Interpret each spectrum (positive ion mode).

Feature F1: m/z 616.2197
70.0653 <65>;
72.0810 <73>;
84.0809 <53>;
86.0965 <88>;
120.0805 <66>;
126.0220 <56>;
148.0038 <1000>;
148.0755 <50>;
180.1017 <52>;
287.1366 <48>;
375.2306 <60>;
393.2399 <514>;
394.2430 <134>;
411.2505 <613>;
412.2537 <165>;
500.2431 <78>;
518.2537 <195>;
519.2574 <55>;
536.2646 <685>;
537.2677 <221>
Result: Likely formula C26H43NO10S2 ([M+Na]+, ion C26H43NNaO10S2+). Class: Steroids and steroid derivatives. Elutes at 3.0 min.
Chance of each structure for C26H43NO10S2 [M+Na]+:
0.07 CC(CCC(=O)NCCS(=O)(=O)O)C1CCC2C3C(=O)CC4CC(OS(=O)(=O)O)CCC4(C)C3CC(O)C12C (in silico)
0.04 CC(CCC(=O)NCCS(=O)(=O)O)C1CCC2C3C(OS(=O)(=O)O)CC4CC(=O)CCC4(C)C3CC(O)C12C (in silico)
0.89 something else
Assigned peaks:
70.0653 = C4H8N+
72.0810 = C4H10N+
84.0809 = C5H10N+
86.0965 = C5H12N+
120.0805 = C8H10N+
126.0220 = C2H8NO3S+
148.0755 = C9H10NO+
180.1017 = C10H14NO2+
411.2505 = C24H36NaO4+
518.2537 = C26H41NNaO6S+ loss of H2O4S
536.2646 = C26H43NNaO7S+ loss of SO3

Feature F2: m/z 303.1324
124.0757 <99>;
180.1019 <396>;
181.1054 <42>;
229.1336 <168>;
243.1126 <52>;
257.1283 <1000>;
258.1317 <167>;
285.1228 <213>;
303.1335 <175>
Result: Likely formula C16H18N2O4 ([M+H]+, ion C16H19N2O4+). Elutes at 3.0 min.
Chance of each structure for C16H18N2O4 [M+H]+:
0.17 C=CC1=C(C)C(=CC2=C(C)C(CCC(=O)O)C(=O)N2)NC1=O
0.83 something else
Assigned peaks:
124.0757 = C7H10NO+ loss of C9H9NO3
180.1019 = C10H14NO2+ loss of C6H5NO2
229.1336 = C14H17N2O+ loss of C2H2O3
243.1126 = C14H15N2O2+ loss of C2H4O2
257.1283 = C15H17N2O2+ loss of CH2O2
285.1228 = C16H17N2O3+ loss of H2O
303.1335 = C16H19N2O4+ (precursor)

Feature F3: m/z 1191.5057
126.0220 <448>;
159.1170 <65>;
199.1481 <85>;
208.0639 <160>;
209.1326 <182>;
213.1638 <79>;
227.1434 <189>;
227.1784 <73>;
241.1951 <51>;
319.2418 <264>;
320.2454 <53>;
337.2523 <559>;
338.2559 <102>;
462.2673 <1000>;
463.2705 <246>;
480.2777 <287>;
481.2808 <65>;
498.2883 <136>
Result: Unassigned. Elutes at 3.0 min.

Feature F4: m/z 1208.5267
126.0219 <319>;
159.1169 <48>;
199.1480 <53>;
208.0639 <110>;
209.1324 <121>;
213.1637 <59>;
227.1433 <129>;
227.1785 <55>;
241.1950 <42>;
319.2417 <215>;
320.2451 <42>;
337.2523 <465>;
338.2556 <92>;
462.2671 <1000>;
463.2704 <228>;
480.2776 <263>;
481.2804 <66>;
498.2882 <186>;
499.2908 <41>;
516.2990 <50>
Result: No annotation. Elutes at 3.0 min.

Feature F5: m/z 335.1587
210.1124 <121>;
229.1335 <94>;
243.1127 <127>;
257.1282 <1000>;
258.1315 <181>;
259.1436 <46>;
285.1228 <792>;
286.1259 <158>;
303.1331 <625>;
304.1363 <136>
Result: Likely formula C17H22N2O5 ([M+H]+, ion C17H23N2O5+). Elutes at 3.0 min.
Assigned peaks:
210.1124 = C11H16NO3+ loss of C6H7NO2
229.1335 = C14H17N2O+ loss of C3H6O4
243.1127 = C14H15N2O2+ loss of C3H8O3
257.1282 = C15H17N2O2+ loss of C2H6O3
259.1436 = C15H19N2O2+ loss of C2H4O3
285.1228 = C16H17N2O3+ loss of CH6O2
303.1331 = C16H19N2O4+ loss of CH4O

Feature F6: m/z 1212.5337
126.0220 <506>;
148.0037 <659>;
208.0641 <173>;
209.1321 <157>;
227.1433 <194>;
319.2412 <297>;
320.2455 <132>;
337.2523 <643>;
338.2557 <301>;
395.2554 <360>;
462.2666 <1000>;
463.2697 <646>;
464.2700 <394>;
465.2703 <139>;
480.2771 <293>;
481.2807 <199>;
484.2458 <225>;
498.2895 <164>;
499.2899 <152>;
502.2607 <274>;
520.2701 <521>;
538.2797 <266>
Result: No annotation. Elutes at 3.1 min.

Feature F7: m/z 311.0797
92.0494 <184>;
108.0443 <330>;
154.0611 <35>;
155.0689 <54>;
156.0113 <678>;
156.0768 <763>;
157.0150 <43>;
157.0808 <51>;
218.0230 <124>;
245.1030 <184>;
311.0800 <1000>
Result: Neutral formula C12H14N4O4S ([M+H]+); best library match Sulfadimethoxine, SMILES COc1cc(NS(=O)(=O)c2ccc(N)cc2)nc(OC)n1. The spectrum does not separate it from Sulfadoxine (COc1ncnc(NS(=O)(=O)c2ccc(N)cc2)c1OC). Compound class: Benzene and substituted derivatives. Elutes at 3.1 min.
Assigned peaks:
92.0494 = C6H6N+
108.0443 = C6H6NO+
154.0611 = C6H8N3O2+ loss of C6H7NO2S
156.0113 = C6H6NO2S+ loss of C6H9N3O2
156.0768 = C6H10N3O2+ loss of C6H5NO2S
218.0230 = C6H8N3O4S+ loss of C6H7N
245.1030 = C12H13N4O2+ loss of H2O2S
311.0800 = C12H15N4O4S+ (precursor)

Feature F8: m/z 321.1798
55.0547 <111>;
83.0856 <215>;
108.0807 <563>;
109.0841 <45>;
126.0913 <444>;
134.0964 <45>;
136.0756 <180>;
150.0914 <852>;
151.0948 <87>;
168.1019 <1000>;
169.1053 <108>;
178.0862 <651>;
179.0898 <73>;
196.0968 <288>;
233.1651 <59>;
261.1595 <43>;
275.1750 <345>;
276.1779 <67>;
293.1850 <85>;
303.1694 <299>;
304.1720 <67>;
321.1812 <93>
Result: Likely formula C17H24N2O4 ([M+H]+, ion C17H25N2O4+). Elutes at 3.1 min.
Assigned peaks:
55.0547 = C4H7+
83.0856 = C6H11+
108.0807 = C7H10N+
126.0913 = C7H12NO+ loss of C10H13NO3
134.0964 = C9H12N+ loss of C8H13NO4
136.0756 = C8H10NO+ loss of C9H15NO3
150.0914 = C9H12NO+ loss of C8H13NO3
168.1019 = C9H14NO2+ loss of C8H11NO2
178.0862 = C10H12NO2+ loss of C7H13NO2
196.0968 = C10H14NO3+ loss of C7H11NO
233.1651 = C14H21N2O+ loss of C3H4O3
261.1595 = C15H21N2O2+ loss of C2H4O2
275.1750 = C16H23N2O2+ loss of CH2O2
293.1850 = C16H25N2O3+ loss of CO
303.1694 = C17H23N2O3+ loss of H2O
321.1812 = C17H25N2O4+ (precursor)

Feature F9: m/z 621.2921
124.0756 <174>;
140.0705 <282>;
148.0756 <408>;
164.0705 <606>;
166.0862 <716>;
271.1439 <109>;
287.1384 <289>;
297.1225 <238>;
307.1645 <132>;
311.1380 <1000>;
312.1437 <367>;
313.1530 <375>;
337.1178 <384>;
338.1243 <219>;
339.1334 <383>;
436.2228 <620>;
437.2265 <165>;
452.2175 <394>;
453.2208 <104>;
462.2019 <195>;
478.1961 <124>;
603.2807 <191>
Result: Likely formula C33H40N4O8 ([M+H]+, ion C33H41N4O8+). Class: Tetrapyrroles and derivatives. Elutes at 3.1 min.
Assigned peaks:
124.0756 = C7H10NO+
140.0705 = C7H10NO2+
148.0756 = C9H10NO+
164.0705 = C9H10NO2+
166.0862 = C9H12NO2+
271.1439 = C16H19N2O2+
287.1384 = C16H19N2O3+
297.1225 = C17H17N2O3+
307.1645 = C16H23N2O4+
311.1380 = C18H19N2O3+
313.1530 = C18H21N2O3+
337.1178 = C19H17N2O4+
338.1243 = C16H20NO7+
339.1334 = C19H19N2O4+
436.2228 = C25H30N3O4+ loss of C8H11NO4
452.2175 = C25H30N3O5+ loss of C8H11NO3
462.2019 = C26H28N3O5+ loss of C7H13NO3
478.1961 = C26H28N3O6+ loss of C7H13NO2
603.2807 = C33H39N4O7+ loss of H2O

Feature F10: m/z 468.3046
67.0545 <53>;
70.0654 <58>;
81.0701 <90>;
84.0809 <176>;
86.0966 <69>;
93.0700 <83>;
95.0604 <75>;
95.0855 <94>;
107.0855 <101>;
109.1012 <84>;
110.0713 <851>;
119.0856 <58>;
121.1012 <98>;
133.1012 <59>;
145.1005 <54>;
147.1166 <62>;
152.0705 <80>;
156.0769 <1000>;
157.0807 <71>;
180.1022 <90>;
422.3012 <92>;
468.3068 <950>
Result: Likely formula C24H41N3O6 ([M+H]+, ion C24H42N3O6+). Elutes at 3.1 min.
Assigned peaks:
67.0545 = C5H7+
70.0654 = C4H8N+
81.0701 = C6H9+
84.0809 = C5H10N+
86.0966 = C5H12N+
93.0700 = C7H9+
95.0604 = C5H7N2+
95.0855 = C7H11+
107.0855 = C8H11+
109.1012 = C8H13+
110.0713 = C5H8N3+
119.0856 = C9H11+
145.1005 = C11H13+
147.1166 = C11H15+
152.0705 = C8H10NO2+
156.0769 = C6H10N3O2+
180.1022 = C10H14NO2+
422.3012 = C23H40N3O4+ loss of CH2O2
468.3068 = C24H42N3O6+ (precursor)

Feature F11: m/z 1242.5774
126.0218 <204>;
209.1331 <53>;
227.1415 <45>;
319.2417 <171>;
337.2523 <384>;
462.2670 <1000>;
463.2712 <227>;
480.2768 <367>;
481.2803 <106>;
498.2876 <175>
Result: No confident match or formula. Elutes at 3.1 min.

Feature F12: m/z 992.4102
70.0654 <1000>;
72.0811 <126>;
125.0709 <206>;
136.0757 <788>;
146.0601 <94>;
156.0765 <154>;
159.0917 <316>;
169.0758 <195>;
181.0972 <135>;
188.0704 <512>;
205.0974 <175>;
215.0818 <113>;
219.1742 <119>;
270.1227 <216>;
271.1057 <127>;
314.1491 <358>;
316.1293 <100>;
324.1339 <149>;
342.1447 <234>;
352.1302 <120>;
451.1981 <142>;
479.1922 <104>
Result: [M+H]+ of C50H57N9O13: Legumenin, CC(C)C1NC(=O)C2NC(=O)C(Cc3ccc(O)cc3)NC(=O)C3CCCN3C(=O)C3CC(Oc4ccc(cc4)CC(NC1=O)C(=O)NC(C(C)O)C(=O)NC(C(=O)O)Cc1cn2c2ccccc12)C(=O)N3, or an isomer much like it. Elutes at 3.2 min.
Chance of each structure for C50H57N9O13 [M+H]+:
0.39 Legumenin, CC(C)C1NC(=O)C2NC(=O)C(Cc3ccc(O)cc3)NC(=O)C3CCCN3C(=O)C3CC(Oc4ccc(cc4)CC(NC1=O)C(=O)NC(C(C)O)C(=O)NC(C(=O)O)Cc1cn2c2ccccc12)C(=O)N3
0.61 something else
Assigned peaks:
70.0654 = C4H8N+
72.0811 = C4H10N+
125.0709 = C6H9N2O+
136.0757 = C8H10NO+
146.0601 = C9H8NO+
156.0765 = C6H10N3O2+
159.0917 = C10H11N2+
169.0758 = C11H9N2+
181.0972 = C9H13N2O2+
188.0704 = C11H10NO2+
205.0974 = C11H13N2O2+
215.0818 = C12H11N2O2+
219.1742 = C15H23O+
270.1227 = C15H16N3O2+
271.1057 = C11H11N8O+
314.1491 = C17H20N3O3+
324.1339 = C18H18N3O3+

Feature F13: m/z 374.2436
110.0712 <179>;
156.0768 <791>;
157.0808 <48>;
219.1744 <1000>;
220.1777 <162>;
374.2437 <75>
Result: Likely formula C21H31N3O3 ([M+H]+, ion C21H32N3O3+). Class: Carboxylic acids and derivatives. Elutes at 3.2 min.
Chance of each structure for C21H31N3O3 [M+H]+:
0.20 CC(C)(C)c1cc(CNC(Cc2cnc[nH]2)C(=O)O)cc(C(C)(C)C)c1O (in silico)
0.80 something else
Assigned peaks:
110.0712 = C5H8N3+
156.0768 = C6H10N3O2+
219.1744 = C15H23O+ loss of C6H9N3O2
374.2437 = C21H32N3O3+ (precursor)

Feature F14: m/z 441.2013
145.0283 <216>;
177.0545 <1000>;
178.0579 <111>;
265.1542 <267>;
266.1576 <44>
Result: C24H28N2O6, seen as [M+H]+. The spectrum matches Diferuloyl putrescine, COc1cc(C=CC(=O)NCCCCNC(=O)C=Cc2ccc(O)c(OC)c2)ccc1O (MSI level 2). Class: Benzenoids > Phenols. Elutes at 3.2 min.
Assigned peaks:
145.0283 = C9H5O2+
177.0545 = C10H9O3+ feruloyl acylium
265.1542 = C14H21N2O3+ from *NCCCCNC(=O)C=Cc1ccc(O)c(OC)c1

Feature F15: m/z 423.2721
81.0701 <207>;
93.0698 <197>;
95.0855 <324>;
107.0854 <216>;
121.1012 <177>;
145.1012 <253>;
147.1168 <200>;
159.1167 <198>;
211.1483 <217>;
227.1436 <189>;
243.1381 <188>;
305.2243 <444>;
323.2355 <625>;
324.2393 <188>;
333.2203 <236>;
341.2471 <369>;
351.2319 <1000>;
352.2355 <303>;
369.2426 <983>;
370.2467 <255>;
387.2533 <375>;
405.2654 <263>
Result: Likely formula C24H38O6 ([M+H]+, ion C24H39O6+). Class: Steroids and steroid derivatives. Elutes at 3.2 min.
Chance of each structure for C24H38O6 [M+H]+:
0.09 CC(CCC(=O)O)C1CCC2C3C(=O)C(O)C4CC(O)CCC4(C)C3CC(O)C12C
0.08 CC(CCC(=O)O)C1CCC2C3C(O)CC4CC(O)CCC4(C)C3C(=O)C(O)C12C
0.83 something else
Assigned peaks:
81.0701 = C6H9+
93.0698 = C7H9+
95.0855 = C7H11+
107.0854 = C8H11+
145.1012 = C11H13+
147.1168 = C11H15+
159.1167 = C12H15+
211.1483 = C16H19+
227.1436 = C16H19O+ loss of C8H20O5
323.2355 = C23H31O+ loss of CH8O5
333.2203 = C24H29O+ loss of H10O5
341.2471 = C23H33O2+ loss of CH6O4
351.2319 = C24H31O2+ loss of H8O4
369.2426 = C24H33O3+ loss of 3 H2O
387.2533 = C24H35O4+ loss of 2 H2O
405.2654 = C24H37O5+ loss of H2O

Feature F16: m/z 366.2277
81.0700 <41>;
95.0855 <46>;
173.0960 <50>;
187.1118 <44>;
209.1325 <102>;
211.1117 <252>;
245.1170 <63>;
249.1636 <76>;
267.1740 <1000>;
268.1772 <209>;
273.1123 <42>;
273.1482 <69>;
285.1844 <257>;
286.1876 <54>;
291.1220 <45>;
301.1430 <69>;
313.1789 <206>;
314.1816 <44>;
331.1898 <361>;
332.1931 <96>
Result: Likely formula C20H28O5 ([M+NH4]+, ion C20H32NO5+). Class: Prenol lipids. Elutes at 3.3 min.
Assigned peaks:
81.0700 = C6H9+
95.0855 = C7H11+
173.0960 = C12H13O+ loss of C8H19NO4
187.1118 = C13H15O+ loss of C7H17NO4
249.1636 = C19H21+ loss of CH11NO5
267.1740 = C19H23O+ loss of CH9NO4
273.1482 = C17H21O3+ loss of C3H11NO2
285.1844 = C19H25O2+ loss of CH7NO3
313.1789 = C20H25O3+ loss of 2 H2O + NH3
331.1898 = C20H27O4+ loss of H2O + NH3

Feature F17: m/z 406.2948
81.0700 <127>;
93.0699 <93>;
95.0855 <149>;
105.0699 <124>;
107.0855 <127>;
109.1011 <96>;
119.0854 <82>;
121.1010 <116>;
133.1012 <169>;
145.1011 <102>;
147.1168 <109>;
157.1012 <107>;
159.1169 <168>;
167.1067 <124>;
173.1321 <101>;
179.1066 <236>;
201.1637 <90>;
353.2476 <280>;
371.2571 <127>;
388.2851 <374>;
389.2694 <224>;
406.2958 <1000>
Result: Ion formula C24H40NO4+; adduct and structure open. Class: Steroids and steroid derivatives. Elutes at 3.3 min.
Assigned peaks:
81.0700 = C6H9+
93.0699 = C7H9+
95.0855 = C7H11+
105.0699 = C8H9+
107.0855 = C8H11+
109.1011 = C8H13+
119.0854 = C9H11+
145.1011 = C11H13+
147.1168 = C11H15+
157.1012 = C12H13+
159.1169 = C12H15+
167.1067 = C10H15O2+
173.1321 = C13H17+
179.1066 = C11H15O2+
201.1637 = C15H21+
353.2476 = C24H33O2+ loss of 2 H2O + NH3
371.2571 = C24H35O3+ loss of H2O + NH3
388.2851 = C24H38NO3+ loss of H2O
389.2694 = C24H37O4+ loss of NH3
406.2958 = C24H40NO4+ (precursor)

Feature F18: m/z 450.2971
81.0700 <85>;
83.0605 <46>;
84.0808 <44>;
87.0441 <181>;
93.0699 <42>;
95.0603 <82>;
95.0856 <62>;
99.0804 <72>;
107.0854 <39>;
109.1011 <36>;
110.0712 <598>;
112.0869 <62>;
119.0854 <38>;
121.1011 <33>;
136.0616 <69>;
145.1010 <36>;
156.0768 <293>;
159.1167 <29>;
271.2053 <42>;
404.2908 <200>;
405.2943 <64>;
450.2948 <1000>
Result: Best ion formula, uncertain: C24H40N3O5+. Elutes at 3.3 min.
Assigned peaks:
81.0700 = C6H9+
83.0605 = C4H7N2+
84.0808 = C5H10N+
87.0441 = C4H7O2+
93.0699 = C7H9+
95.0603 = C5H7N2+
95.0856 = C7H11+
99.0804 = C6H11O+
107.0854 = C8H11+
109.1011 = C8H13+
110.0712 = C5H8N3+
112.0869 = C5H10N3+
119.0854 = C9H11+
145.1010 = C11H13+
156.0768 = C6H10N3O2+
159.1167 = C12H15+
271.2053 = C19H27O+ loss of C5H13N3O4
404.2908 = C23H38N3O3+ loss of CH2O2
450.2948 = C24H40N3O5+ (precursor)

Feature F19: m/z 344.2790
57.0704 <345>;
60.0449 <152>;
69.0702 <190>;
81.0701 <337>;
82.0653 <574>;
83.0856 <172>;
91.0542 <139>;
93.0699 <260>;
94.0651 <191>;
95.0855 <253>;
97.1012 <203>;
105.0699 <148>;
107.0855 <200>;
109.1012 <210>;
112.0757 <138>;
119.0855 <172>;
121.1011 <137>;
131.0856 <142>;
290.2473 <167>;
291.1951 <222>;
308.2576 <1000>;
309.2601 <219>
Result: Ion formula C19H38NO4+; adduct and structure open. Elutes at 3.3 min.
Assigned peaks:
57.0704 = C4H9+
60.0449 = C2H6NO+
69.0702 = C5H9+
81.0701 = C6H9+
82.0653 = C5H8N+
83.0856 = C6H11+
91.0542 = C7H7+
93.0699 = C7H9+
94.0651 = C6H8N+
95.0855 = C7H11+
97.1012 = C7H13+
105.0699 = C8H9+
107.0855 = C8H11+
109.1012 = C8H13+
112.0757 = C6H10NO+
119.0855 = C9H11+
131.0856 = C10H11+
290.2473 = C19H32NO+ loss of 3 H2O
308.2576 = C19H34NO2+ loss of 2 H2O

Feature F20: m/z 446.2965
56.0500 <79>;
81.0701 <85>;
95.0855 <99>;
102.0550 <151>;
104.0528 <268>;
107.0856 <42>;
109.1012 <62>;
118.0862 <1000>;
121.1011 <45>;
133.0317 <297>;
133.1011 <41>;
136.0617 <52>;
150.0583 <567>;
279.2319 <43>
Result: Likely formula C23H43NO5S ([M+H]+, ion C23H44NO5S+). Class: Carboxylic acids and derivatives. Elutes at 3.3 min.
Assigned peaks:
56.0500 = C3H6N+
81.0701 = C6H9+
95.0855 = C7H11+
102.0550 = C4H8NO2+
104.0528 = C4H10NS+
107.0856 = C8H11+
109.1012 = C8H13+
118.0862 = C5H12NO2+
133.0317 = C5H9O2S+
150.0583 = C5H12NO2S+
279.2319 = C18H31O2+ loss of C5H13NO3S

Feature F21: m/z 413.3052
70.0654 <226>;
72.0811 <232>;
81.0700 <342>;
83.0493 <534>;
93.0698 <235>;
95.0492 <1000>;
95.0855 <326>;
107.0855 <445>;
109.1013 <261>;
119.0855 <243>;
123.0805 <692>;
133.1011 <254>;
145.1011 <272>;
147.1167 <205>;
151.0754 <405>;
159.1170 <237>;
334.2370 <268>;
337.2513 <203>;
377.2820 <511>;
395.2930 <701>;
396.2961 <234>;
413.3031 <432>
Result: Precursor ion composition C27H41O3+; no structure assigned. Elutes at 3.4 min.
Assigned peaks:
81.0700 = C6H9+
83.0493 = C5H7O+
93.0698 = C7H9+
95.0492 = C6H7O+
95.0855 = C7H11+
107.0855 = C8H11+
109.1013 = C8H13+
119.0855 = C9H11+
123.0805 = C8H11O+
145.1011 = C11H13+
147.1167 = C11H15+
151.0754 = C9H11O2+
159.1170 = C12H15+
337.2513 = C24H33O+ loss of C3H8O2
377.2820 = C27H37O+ loss of 2 H2O
395.2930 = C27H39O2+ loss of H2O
413.3031 = C27H41O3+ (precursor)

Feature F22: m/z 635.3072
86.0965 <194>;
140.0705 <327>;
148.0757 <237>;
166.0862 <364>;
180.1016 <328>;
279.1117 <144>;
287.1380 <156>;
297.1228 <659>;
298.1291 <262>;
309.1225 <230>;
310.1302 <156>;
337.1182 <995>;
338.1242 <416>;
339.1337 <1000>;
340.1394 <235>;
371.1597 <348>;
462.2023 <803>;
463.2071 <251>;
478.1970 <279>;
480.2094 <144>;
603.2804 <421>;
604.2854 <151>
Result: Likely formula C34H42N4O8 ([M+H]+, ion C34H43N4O8+). Class: Tetrapyrroles and derivatives. Elutes at 3.4 min.
Chance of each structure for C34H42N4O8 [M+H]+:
0.12 CCC1=C(C)C(Cc2[nH]c(C3c4[nH]c(CC5NC(=O)C(C)=C5CCO)c(C)c4C(=O)C3C(=O)OC)c(CCC(=O)O)c2C)NC1=O (in silico)
0.88 something else
Assigned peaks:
86.0965 = C5H12N+
140.0705 = C7H10NO2+
148.0757 = C9H10NO+
166.0862 = C9H12NO2+
180.1016 = C10H14NO2+
279.1117 = C17H15N2O2+
287.1380 = C16H19N2O3+
297.1228 = C17H17N2O3+
309.1225 = C18H17N2O3+
337.1182 = C19H17N2O4+
339.1337 = C19H19N2O4+
371.1597 = C20H23N2O5+
462.2023 = C26H28N3O5+ loss of C8H15NO3
478.1970 = C26H28N3O6+ loss of C8H15NO2
603.2804 = C33H39N4O7+ loss of CH4O

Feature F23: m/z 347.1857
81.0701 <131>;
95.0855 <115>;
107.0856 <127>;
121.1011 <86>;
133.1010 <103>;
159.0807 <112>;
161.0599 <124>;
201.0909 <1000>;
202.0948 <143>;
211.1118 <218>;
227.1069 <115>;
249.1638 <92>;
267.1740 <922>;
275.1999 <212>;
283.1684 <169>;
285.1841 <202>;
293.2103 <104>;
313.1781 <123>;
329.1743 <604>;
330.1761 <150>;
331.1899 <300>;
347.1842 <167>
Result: Ion formula C20H27O5+; adduct and structure open. Elutes at 3.4 min.
Assigned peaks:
81.0701 = C6H9+
95.0855 = C7H11+
107.0856 = C8H11+
159.0807 = C11H11O+ loss of C9H16O4
161.0599 = C10H9O2+ loss of C10H18O3
201.0909 = C13H13O2+ loss of C7H14O3
211.1118 = C15H15O+ loss of C5H12O4
227.1069 = C15H15O2+ loss of C5H12O3
249.1638 = C19H21+ loss of CH6O5
267.1740 = C19H23O+ loss of CH4O4
275.1999 = C18H27O2+ loss of C2O3
283.1684 = C19H23O2+ loss of CH2O2 + H2O
285.1841 = C19H25O2+ loss of CH2O3
329.1743 = C20H25O4+ loss of H2O
347.1842 = C20H27O5+ (precursor)

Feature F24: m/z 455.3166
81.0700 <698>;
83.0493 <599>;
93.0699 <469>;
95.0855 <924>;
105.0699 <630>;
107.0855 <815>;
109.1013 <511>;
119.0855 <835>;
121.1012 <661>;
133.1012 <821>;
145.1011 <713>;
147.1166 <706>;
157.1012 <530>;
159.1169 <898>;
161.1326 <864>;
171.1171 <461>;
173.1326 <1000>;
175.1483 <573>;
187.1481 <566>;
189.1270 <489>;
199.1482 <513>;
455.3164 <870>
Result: Ion formula C29H43O4+; adduct and structure open. Elutes at 3.4 min.
Assigned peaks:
81.0700 = C6H9+
83.0493 = C5H7O+
93.0699 = C7H9+
95.0855 = C7H11+
105.0699 = C8H9+
107.0855 = C8H11+
109.1013 = C8H13+
119.0855 = C9H11+
145.1011 = C11H13+
147.1166 = C11H15+
157.1012 = C12H13+
159.1169 = C12H15+
161.1326 = C12H17+
171.1171 = C13H15+
173.1326 = C13H17+
175.1483 = C13H19+
187.1481 = C14H19+
189.1270 = C13H17O+
199.1482 = C15H19+
455.3164 = C29H43O4+ (precursor)

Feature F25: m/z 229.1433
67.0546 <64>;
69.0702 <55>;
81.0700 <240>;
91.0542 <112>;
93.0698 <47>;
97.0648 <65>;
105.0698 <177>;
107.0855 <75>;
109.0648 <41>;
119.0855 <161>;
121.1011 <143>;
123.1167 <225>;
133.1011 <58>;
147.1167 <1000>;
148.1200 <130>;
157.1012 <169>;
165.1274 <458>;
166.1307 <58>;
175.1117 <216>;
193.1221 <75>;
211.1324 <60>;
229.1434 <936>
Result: Ion formula C12H21O4+; adduct and structure open. Elutes at 3.5 min.
Assigned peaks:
67.0546 = C5H7+ loss of C7H14O4
69.0702 = C5H9+ loss of C7H12O4
81.0700 = C6H9+ loss of C6H12O4
91.0542 = C7H7+ loss of C5H14O4
93.0698 = C7H9+ loss of C5H12O4
97.0648 = C6H9O+ loss of C6H12O3
105.0698 = C8H9+ loss of C4H12O4
107.0855 = C8H11+ loss of C4H10O4
109.0648 = C7H9O+ loss of C5H12O3
119.0855 = C9H11+ loss of C3H10O4
123.1167 = C9H15+ loss of C3H6O4
147.1167 = C11H15+ loss of CH6O4
157.1012 = C12H13+ loss of H8O4
165.1274 = C11H17O+ loss of CH2O2 + H2O
175.1117 = C12H15O+ loss of 3 H2O
193.1221 = C12H17O2+ loss of 2 H2O
211.1324 = C12H19O3+ loss of H2O
229.1434 = C12H21O4+ (precursor)

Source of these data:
Organism or sample type: Mus musculus
MS platform: Q Exactive
Study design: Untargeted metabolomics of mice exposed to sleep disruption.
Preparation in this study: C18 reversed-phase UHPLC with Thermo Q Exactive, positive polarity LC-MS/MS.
Strain: C57BL/6N
Method: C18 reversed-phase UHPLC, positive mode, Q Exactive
Treatment: sleep disruption (group not specified)
Title: ONR MouseStudy
